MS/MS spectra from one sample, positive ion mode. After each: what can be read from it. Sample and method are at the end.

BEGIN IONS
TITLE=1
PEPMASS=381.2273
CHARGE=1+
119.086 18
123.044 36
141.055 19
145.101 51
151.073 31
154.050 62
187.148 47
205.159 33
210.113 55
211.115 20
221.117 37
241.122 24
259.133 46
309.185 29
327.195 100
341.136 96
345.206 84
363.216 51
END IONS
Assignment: Likely formula C21H32O6 ([M+H]+, ion C21H33O6+). Estimated probability 0.95. Retention 3.6 min.

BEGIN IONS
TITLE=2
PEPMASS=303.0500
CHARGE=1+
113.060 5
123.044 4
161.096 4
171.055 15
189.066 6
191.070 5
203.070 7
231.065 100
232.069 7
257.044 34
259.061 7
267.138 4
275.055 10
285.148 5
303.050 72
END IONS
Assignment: The ion is C15H11O7+. Estimated probability 1.00. Retention 3.7 min.

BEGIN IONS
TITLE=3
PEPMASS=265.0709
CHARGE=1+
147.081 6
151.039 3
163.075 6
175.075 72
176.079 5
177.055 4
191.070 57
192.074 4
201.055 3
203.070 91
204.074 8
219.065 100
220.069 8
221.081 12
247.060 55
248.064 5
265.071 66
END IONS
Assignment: Fragments: 219.065 C12H11O4+, 203.070 C12H11O3+. The ion is C13H13O6+. Estimated probability 1.00. Retention 3.6 min.

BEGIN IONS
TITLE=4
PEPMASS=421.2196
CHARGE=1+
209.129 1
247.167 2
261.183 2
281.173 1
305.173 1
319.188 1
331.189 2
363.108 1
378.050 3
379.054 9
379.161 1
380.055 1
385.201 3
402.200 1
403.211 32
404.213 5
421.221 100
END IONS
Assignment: Likely formula C21H34O7 ([M+Na]+, ion C21H34NaO7+). Estimated probability 0.95. Retention 3.6 min.

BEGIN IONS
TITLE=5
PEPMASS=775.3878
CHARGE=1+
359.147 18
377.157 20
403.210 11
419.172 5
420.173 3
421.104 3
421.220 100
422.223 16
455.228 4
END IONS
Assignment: Unknown. Retention 3.7 min.

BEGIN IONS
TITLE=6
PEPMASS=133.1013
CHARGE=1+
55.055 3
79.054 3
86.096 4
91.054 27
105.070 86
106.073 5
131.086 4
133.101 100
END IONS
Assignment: Fragments: 105.070 C8H9+, 91.054 C7H7+. The ion is C10H13+. Estimated probability 1.00. Retention 3.6 min.

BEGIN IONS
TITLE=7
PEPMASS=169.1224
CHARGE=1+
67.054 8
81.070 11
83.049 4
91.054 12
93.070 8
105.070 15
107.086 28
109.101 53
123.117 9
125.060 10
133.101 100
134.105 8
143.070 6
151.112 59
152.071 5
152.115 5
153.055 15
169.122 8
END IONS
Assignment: The ion is C10H17O2+. Likely class: Lactones. Estimated probability 1.00. Retention 3.6 min.

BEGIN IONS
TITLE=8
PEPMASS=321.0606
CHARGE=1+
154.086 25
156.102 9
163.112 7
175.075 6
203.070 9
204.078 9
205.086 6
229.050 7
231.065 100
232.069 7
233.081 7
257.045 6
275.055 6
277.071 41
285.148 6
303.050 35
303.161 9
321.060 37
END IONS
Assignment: Fragments: 303.050 C15H11O7+, 277.071 C14H13O6+, 231.065 C13H11O4+. The ion is C15H13O8+. Estimated probability 1.00. Retention 3.7 min.

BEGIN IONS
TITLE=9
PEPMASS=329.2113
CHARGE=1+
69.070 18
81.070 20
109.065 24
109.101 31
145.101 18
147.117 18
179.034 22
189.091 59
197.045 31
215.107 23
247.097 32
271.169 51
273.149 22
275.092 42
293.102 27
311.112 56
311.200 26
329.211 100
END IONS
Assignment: The ion is C21H29O3+. Estimated probability 0.98. Retention 3.7 min.

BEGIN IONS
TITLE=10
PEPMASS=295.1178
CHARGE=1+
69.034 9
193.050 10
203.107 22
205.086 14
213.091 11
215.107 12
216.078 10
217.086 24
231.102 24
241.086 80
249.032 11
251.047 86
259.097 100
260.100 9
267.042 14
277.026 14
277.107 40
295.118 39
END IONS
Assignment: Fragments: 277.107 C15H17O5+, 259.097 C15H15O4+, 241.086 C15H13O3+, 231.102 C14H15O3+. Likely formula C15H18O6 ([M+H]+, ion C15H19O6+). Estimated probability 0.95. Retention 3.7 min.
Ranked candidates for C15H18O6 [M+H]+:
29% COc1cc(O)c2c(c1)C1CC(O)C(O)CC1(C)OC2=O
3% Scytalol A, COc1cc(O)c2c(c1)C(O)C1CC(C)(O)OCC1C2=O
68% none of these

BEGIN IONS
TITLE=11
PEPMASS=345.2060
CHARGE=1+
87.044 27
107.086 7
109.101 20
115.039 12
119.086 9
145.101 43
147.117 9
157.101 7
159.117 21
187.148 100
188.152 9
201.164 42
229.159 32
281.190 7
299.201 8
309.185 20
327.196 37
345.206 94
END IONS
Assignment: Assigned ions: 201.164 C15H21+, 187.148 C14H19+, 145.101 C11H13+. The ion is C21H29O4+. Estimated probability 1.00. Retention 3.7 min.

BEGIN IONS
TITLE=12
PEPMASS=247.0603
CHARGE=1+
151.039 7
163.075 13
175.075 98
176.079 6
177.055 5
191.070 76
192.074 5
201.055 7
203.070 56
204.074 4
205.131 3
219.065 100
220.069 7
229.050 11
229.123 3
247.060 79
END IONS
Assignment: The ion is C13H11O5+. Estimated probability 1.00. Retention 3.6 min.

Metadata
Species: Alternaria
Instrument: Q Exactive
Extract: ethyl acetate
Time: 3 weeks
Method: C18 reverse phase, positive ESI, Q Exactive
Material: fungal culture extract
Study: Chemical and Genetic Fungal Diversity
Tags: LCMS, ALTERNARIA
